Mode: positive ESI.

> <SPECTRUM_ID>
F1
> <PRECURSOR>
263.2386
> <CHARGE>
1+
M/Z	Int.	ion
81.069	104	C6H9+ (C12H22O lost)
83.084	25
95.084	77	C7H11+ (C11H20O lost)
96.089	16
107.086	16	C8H11+ (C10H20O lost)
109.100	81
119.086	26	C9H11+ (C9H20O lost)
121.100	18
123.116	77	C9H15+ (C9H16O lost)
133.103	20
135.121	26
137.133	26	C10H17+ (C8H14O lost)
147.117	27	C11H15+ (C7H16O lost)
151.148	22	C11H19+ (C7H12O lost)
155.137	16
161.132	20	C12H17+ (C6H14O lost)
163.142	25
179.178	18	C13H23+ (C5H8O lost)
181.162	17
245.228	178	C18H29+ (H2O lost)
246.231	36
263.239	1000	precursor
Result: Composition C18H31O+; not identified further. Class: Fatty Acyls. Possibly formed in the source. RT 9.2 min.

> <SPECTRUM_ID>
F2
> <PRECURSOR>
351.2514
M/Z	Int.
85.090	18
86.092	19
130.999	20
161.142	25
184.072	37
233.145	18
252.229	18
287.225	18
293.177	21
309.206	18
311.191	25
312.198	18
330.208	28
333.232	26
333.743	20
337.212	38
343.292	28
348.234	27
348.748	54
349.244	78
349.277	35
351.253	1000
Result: No confident match or formula. RT 8.8 min.

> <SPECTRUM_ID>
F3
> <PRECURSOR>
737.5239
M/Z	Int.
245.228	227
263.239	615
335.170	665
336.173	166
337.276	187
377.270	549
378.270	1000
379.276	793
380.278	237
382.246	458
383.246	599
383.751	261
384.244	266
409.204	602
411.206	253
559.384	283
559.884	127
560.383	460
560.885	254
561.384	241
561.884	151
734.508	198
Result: Unknown. RT 9.2 min.

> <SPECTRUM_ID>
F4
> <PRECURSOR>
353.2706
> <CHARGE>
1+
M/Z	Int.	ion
81.068	216
83.086	116	C6H11+
93.068	228
95.085	354	C7H11+
107.086	163	C8H11+
121.102	277	C9H13+
123.116	151	C9H15+
133.100	318	C10H13+
135.117	268	C10H15+
145.104	121
147.117	132	C11H15+
149.136	111
159.120	147
161.134	189
165.128	112	C11H17O+ (C10H20O3 lost)
184.072	96
243.213	225	C18H27+ (C3H10O4 lost)
261.223	1000	C18H29O+ (C3H8O3 lost)
262.227	182
335.259	198	C21H35O3+ (H2O lost)
336.258	146
353.275	830
Result: [M+H]+ of C21H36O4. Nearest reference: MG 18:3; the fit is partial. The chain is known only by its carbons and double bonds. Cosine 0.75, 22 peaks. RT 8.6 min.

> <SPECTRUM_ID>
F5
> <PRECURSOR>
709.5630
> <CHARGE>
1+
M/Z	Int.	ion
109.101	56	C8H13+
123.116	90	C9H15+
133.101	41	C10H13+
135.116	32
147.119	48	C11H15+
149.133	60	C11H17+
151.147	34
161.130	43
163.150	41	C12H19+
165.164	49	C12H21+
175.151	36
189.166	39
245.228	416	C18H29+
246.229	45
263.238	1000	C18H31O+
264.243	175
265.250	35
281.251	33
337.275	301	C21H37O3+
338.282	88
355.286	310	C21H39O4+
356.289	79
Result: Composition C42H77O8+; not identified further. RT 9.2 min.

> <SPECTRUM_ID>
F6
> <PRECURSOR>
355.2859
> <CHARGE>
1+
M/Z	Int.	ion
81.068	95
95.084	119	C7H11+
109.100	95	C8H13+
121.101	85	C9H13+
123.117	84	C9H15+
133.101	50	C10H13+
135.117	55	C10H15+
137.133	58	C10H17+
147.117	49	C11H15+
151.148	54	C11H19+
161.132	48	C12H17+ (C9H22O4 lost)
163.149	68	C12H19+ (C9H20O4 lost)
165.164	49	C12H21+ (C9H18O4 lost)
175.149	58	C13H19+ (C8H20O4 lost)
179.181	56	C13H23+ (C8H16O4 lost)
245.228	485	C18H29+ (C3H10O4 lost)
246.232	104
263.239	1000	C18H31O+ (C3H8O3 lost)
264.242	192
337.275	393	C21H37O3+ (H2O lost)
338.279	67
355.285	144	precursor
Result: [M+H]+ of MG 18:2, C21H38O4; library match, given at the level the spectrum supports. RT 9.2 min.

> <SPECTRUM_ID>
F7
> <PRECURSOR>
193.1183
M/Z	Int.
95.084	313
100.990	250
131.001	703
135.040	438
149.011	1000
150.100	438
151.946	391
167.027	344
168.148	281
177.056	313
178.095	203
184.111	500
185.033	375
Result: Not annotated. RT 8.9 min.

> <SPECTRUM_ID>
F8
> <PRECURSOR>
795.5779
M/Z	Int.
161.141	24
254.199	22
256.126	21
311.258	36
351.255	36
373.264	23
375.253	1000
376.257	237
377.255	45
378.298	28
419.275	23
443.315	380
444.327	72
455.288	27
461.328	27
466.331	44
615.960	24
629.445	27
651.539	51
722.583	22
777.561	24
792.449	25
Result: Unassigned. RT 8.7 min.

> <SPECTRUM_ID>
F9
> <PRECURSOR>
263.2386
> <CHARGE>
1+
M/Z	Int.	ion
79.054	19	C6H7+ (C12H24O lost)
81.068	104
95.085	76	C7H11+ (C11H20O lost)
97.062	17
99.078	21
109.100	58	C8H13+ (C10H18O lost)
119.089	24
121.099	34
123.116	35	C9H15+ (C9H16O lost)
133.100	74	C10H13+ (C8H18O lost)
135.117	25	C10H15+ (C8H16O lost)
137.132	69	C10H17+ (C8H14O lost)
147.124	17
151.148	56	C11H19+ (C7H12O lost)
161.135	25
163.148	28	C12H19+ (C6H12O lost)
165.165	52	C12H21+ (C6H10O lost)
175.149	43	C13H19+ (C5H12O lost)
179.181	36	C13H23+ (C5H8O lost)
245.228	301	C18H29+ (H2O lost)
246.230	56
263.238	1000	precursor
Result: Composition C18H31O+; not identified further. Class: Fatty Acyls. Possibly formed in the source. RT 9.2 min.

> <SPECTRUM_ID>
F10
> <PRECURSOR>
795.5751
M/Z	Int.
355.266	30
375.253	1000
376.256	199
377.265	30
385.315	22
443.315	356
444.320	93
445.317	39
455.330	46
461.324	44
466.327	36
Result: No confident match or formula. RT 8.6 min.

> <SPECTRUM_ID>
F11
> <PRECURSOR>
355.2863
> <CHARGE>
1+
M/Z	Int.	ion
81.069	375	C6H9+
83.084	148	C6H11+
91.053	142	C7H7+
95.085	368	C7H11+
97.100	168
109.102	281	C8H13+
111.081	120	C7H11O+
121.102	115	C9H13+
123.117	181	C9H15+
133.102	113	C10H13+
135.117	108	C10H15+
137.131	116
141.129	91	C9H17O+
147.117	130	C11H15+
161.134	178	C12H17+ (C9H22O4 lost)
165.166	118
245.227	606	C18H29+ (C3H10O4 lost)
246.232	108
263.238	1000	C18H31O+ (C3H8O3 lost)
264.242	260
337.277	341
355.286	257	precursor
Result: Tentative: MG 18:2 (C21H38O4, [M+H]+). Double-bond position and branching are not determined. Class: monoacylglycerol. RT 9.0 min.

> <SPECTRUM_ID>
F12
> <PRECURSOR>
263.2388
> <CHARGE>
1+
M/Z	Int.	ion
79.054	94	C6H7+ (C12H24O lost)
80.946	78
81.069	315	C6H9+ (C12H22O lost)
95.085	161	C7H11+ (C11H20O lost)
105.074	65
109.101	391	C8H13+ (C10H18O lost)
121.101	113	C9H13+ (C9H18O lost)
123.123	91
133.101	98	C10H13+ (C8H18O lost)
147.109	130
149.134	165	C11H17+ (C7H14O lost)
151.151	133
155.146	50
161.132	96	C12H17+ (C6H14O lost)
163.150	65	C12H19+ (C6H12O lost)
165.168	98
168.149	70
179.181	70	C13H23+ (C5H8O lost)
195.178	61
221.965	59
245.226	130	C18H29+ (H2O lost)
263.238	1000	precursor
Result: Composition C18H31O+; not identified further. Possibly formed in the source. RT 9.1 min.

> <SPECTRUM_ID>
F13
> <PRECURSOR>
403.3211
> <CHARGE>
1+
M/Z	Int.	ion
109.101	172	C8H13+
131.002	145
135.120	140
147.116	135	C11H15+
159.121	145
163.150	193	C12H19+
189.164	108	C14H21+
196.110	85
201.167	133
215.176	149
229.185	106
233.236	89
275.202	115	C18H27O2+ (C8H16O lost)
339.280	92
360.247	110
385.312	1000	C26H41O2+ (H2O lost)
386.316	293
387.263	85
387.329	151
389.269	115
401.281	112
403.318	133	precursor
Result: Composition C26H43O3+; not identified further. Class: Steroids and steroid derivatives. RT 8.7 min.

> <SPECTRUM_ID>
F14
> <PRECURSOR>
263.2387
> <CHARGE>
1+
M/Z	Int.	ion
79.056	50	C6H7+ (C12H24O lost)
81.069	157	C6H9+ (C12H22O lost)
83.086	32	C6H11+ (C12H20O lost)
93.070	42	C7H9+ (C11H22O lost)
95.086	126	C7H11+ (C11H20O lost)
107.085	42	C8H11+ (C10H20O lost)
109.098	78
119.086	75	C9H11+ (C9H20O lost)
121.102	40	C9H13+ (C9H18O lost)
123.116	90	C9H15+ (C9H16O lost)
127.112	28	C8H15O+ (C10H16 lost)
133.099	43
137.134	52	C10H17+ (C8H14O lost)
147.116	29	C11H15+ (C7H16O lost)
149.135	36
151.150	44	C11H19+ (C7H12O lost)
161.134	74	C12H17+ (C6H14O lost)
165.165	58	C12H21+ (C6H10O lost)
175.151	32
179.179	37	C13H23+ (C5H8O lost)
245.228	305	C18H29+ (H2O lost)
263.239	1000	precursor
Result: Composition C18H31O+; not identified further. Possibly formed in the source. RT 9.2 min.

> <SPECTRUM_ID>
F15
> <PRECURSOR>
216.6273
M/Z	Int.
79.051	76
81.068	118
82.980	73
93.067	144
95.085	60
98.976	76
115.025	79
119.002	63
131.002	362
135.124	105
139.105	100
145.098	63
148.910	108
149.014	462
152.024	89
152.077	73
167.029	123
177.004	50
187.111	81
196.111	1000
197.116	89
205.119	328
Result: No annotation. RT 8.7 min.

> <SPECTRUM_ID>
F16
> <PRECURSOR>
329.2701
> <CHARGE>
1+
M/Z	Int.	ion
79.053	61	C6H7+
81.068	138
83.083	84
95.085	94	C7H11+
97.100	86
107.085	47	C8H11+
109.101	100	C8H13+
121.101	288	C9H13+
123.114	74
135.119	275
137.135	78
149.132	79	C11H17+ (C8H20O4 lost)
163.148	83	C12H19+ (C7H18O4 lost)
219.211	376	C16H27+ (C3H10O4 lost)
220.216	46
237.223	1000	C16H29O+ (C3H8O3 lost)
238.225	158
255.235	80	C16H31O2+ (C3H6O2 lost)
311.261	482	C19H35O3+ (H2O lost)
312.261	115
327.382	247
329.271	298	precursor
Result: Composition C19H37O4+; not identified further. RT 8.8 min.

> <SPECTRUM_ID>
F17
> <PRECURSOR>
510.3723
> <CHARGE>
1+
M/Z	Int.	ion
81.067	24
83.082	25
95.084	32	C7H11+
123.114	31
125.128	31
135.115	31
142.026	1000	C2H9NO4P+
143.025	40
144.030	50
147.118	66	C11H15+
159.116	27	C12H15+
161.130	95
175.150	60	C13H19+
201.155	25
243.214	78	C18H27+
247.061	26
341.307	58
369.354	511	C27H45+ (C2H8NO4P lost)
370.359	177
371.364	34
374.261	40
374.764	31
Result: [M+H]+ of C29H52NO4P; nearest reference CC(C)CCCC(C)C1CCC2C3CC=C4CC(OP(=O)(O)OCCN)CCC4(C)C3CCC12C, or a close isomer. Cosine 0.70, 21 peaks. RT 9.2 min.

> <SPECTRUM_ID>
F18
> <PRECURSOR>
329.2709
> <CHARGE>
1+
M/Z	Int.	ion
81.070	77	C6H9+
82.071	63
95.083	91
97.100	146	C7H13+
107.084	72	C8H11+
109.100	65
121.101	304	C9H13+
125.096	113	C8H13O+
135.118	179	C10H15+ (C9H22O4 lost)
136.122	94
149.134	146	C11H17+ (C8H20O4 lost)
151.148	65	C11H19+ (C8H18O4 lost)
163.150	88
219.213	277	C16H27+ (C3H10O4 lost)
220.221	83
237.224	1000	C16H29O+ (C3H8O3 lost)
238.228	257
255.233	97	C16H31O2+ (C3H6O2 lost)
256.232	82
311.259	433	C19H35O3+ (H2O lost)
312.268	205
329.271	275	precursor
Result: Composition C19H37O4+; not identified further. RT 8.9 min.

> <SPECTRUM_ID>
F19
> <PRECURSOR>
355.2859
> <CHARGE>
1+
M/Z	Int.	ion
81.068	182
95.085	205	C7H11+
107.085	68	C8H11+
109.100	151	C8H13+
119.085	90	C9H11+
123.117	195	C9H15+
133.102	67	C10H13+
135.118	86	C10H15+
137.135	67
147.118	71	C11H15+
149.135	92
161.134	62	C12H17+ (C9H22O4 lost)
163.149	91	C12H19+ (C9H20O4 lost)
165.166	76
179.178	62	C13H23+ (C8H16O4 lost)
245.228	526	C18H29+ (C3H10O4 lost)
246.231	141
263.238	1000	C18H31O+ (C3H8O3 lost)
264.242	229
337.274	524	C21H37O3+ (H2O lost)
338.281	110
355.287	246	precursor
Result: Lipid MG 18:2 (C21H38O4, [M+H]+), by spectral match. RT 9.0 min.

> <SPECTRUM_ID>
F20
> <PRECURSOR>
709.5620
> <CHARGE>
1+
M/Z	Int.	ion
81.068	50
95.086	66	C7H11+
123.115	38
135.118	34
137.132	70	C10H17+
141.127	37
147.116	46	C11H15+
149.134	37
151.148	51	C11H19+
161.133	43	C12H17+
163.149	53	C12H19+
165.164	52	C12H21+
175.151	70
245.227	516	C18H29+
246.232	63
263.239	1000	C18H31O+
264.242	190
337.208	40
337.276	488	C21H37O3+
338.279	79
355.287	445	C21H39O4+
356.290	99
Result: Composition C42H77O8+; not identified further. RT 9.2 min.

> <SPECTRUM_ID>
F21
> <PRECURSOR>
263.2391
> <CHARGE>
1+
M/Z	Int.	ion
79.051	37
81.071	121	C6H9+ (C12H22O lost)
83.085	44	C6H11+ (C12H20O lost)
91.052	52
95.089	91
96.089	34
107.088	48
109.093	53
111.085	70
123.117	150	C9H15+ (C9H16O lost)
124.121	81
137.130	51
149.132	76	C11H17+ (C7H14O lost)
161.129	38
163.148	42	C12H19+ (C6H12O lost)
179.199	46
213.021	42
215.136	51
219.212	37	C16H27+ (C2H4O lost)
243.161	55
245.226	395	C18H29+ (H2O lost)
263.239	1000	precursor
Result: Composition C18H31O+; not identified further. Possibly formed in the source. RT 9.1 min.

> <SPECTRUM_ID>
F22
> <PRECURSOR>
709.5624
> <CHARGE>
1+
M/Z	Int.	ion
81.069	37
95.084	51	C7H11+
109.100	51	C8H13+
123.116	60	C9H15+
133.103	35
137.132	38
141.128	31
147.117	37
149.132	42	C11H17+
151.150	50	C11H19+
161.133	34
163.150	49
165.166	43	C12H21+
179.181	62	C13H23+
245.228	377	C18H29+
246.231	70
263.238	1000	C18H31O+
264.241	128
337.275	403	C21H37O3+
338.277	73
355.285	294	C21H39O4+
356.288	69
Result: Composition C42H77O8+; not identified further. RT 9.2 min.

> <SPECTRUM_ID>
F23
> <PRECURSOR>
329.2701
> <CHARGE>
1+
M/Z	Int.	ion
81.070	114	C6H9+
83.085	130	C6H11+
95.086	281	C7H11+
97.102	273	C7H13+
107.088	151
109.100	102	C8H13+
121.101	384	C9H13+
123.116	227	C9H15+
135.118	317	C10H15+ (C9H22O4 lost)
136.115	88
137.133	230	C10H17+ (C9H20O4 lost)
149.131	327
163.148	85	C12H19+ (C7H18O4 lost)
219.213	978	C16H27+ (C3H10O4 lost)
220.215	221
237.221	1000	C16H29O+ (C3H8O3 lost)
238.224	534
255.234	163	C16H31O2+ (C3H6O2 lost)
311.260	770	C19H35O3+ (H2O lost)
312.261	230
327.385	396
329.272	209
Result: Composition C19H37O4+; not identified further. RT 8.8 min.

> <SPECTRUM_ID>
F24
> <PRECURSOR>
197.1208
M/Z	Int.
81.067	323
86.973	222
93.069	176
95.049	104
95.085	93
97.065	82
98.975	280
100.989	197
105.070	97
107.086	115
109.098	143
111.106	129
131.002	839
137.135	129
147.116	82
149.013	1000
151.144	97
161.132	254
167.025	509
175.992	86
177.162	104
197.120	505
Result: Unknown. RT 9.0 min.

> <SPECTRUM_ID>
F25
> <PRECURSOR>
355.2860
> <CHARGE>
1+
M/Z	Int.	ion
81.069	100	C6H9+
95.085	215	C7H11+
97.100	73	C7H13+
109.100	82	C8H13+
121.100	148	C9H13+
123.116	162	C9H15+
135.116	77	C10H15+
139.112	59
147.117	104	C11H15+
149.130	59
151.149	83	C11H19+
161.132	123	C12H17+ (C9H22O4 lost)
163.149	143	C12H19+ (C9H20O4 lost)
165.164	60	C12H21+ (C9H18O4 lost)
179.184	61
245.227	492	C18H29+ (C3H10O4 lost)
246.232	66
263.238	1000	C18H31O+ (C3H8O3 lost)
264.241	233
337.275	450	C21H37O3+ (H2O lost)
338.278	102
355.286	217	precursor
Result: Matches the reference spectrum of MG 18:2: C21H38O4, ion [M+H]+. Double-bond position and branching are not determined. Compound class: monoacylglycerol. RT 9.0 min.

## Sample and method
Organism or sample type: Mus musculus
Mass spectrometer: maXis
Preparation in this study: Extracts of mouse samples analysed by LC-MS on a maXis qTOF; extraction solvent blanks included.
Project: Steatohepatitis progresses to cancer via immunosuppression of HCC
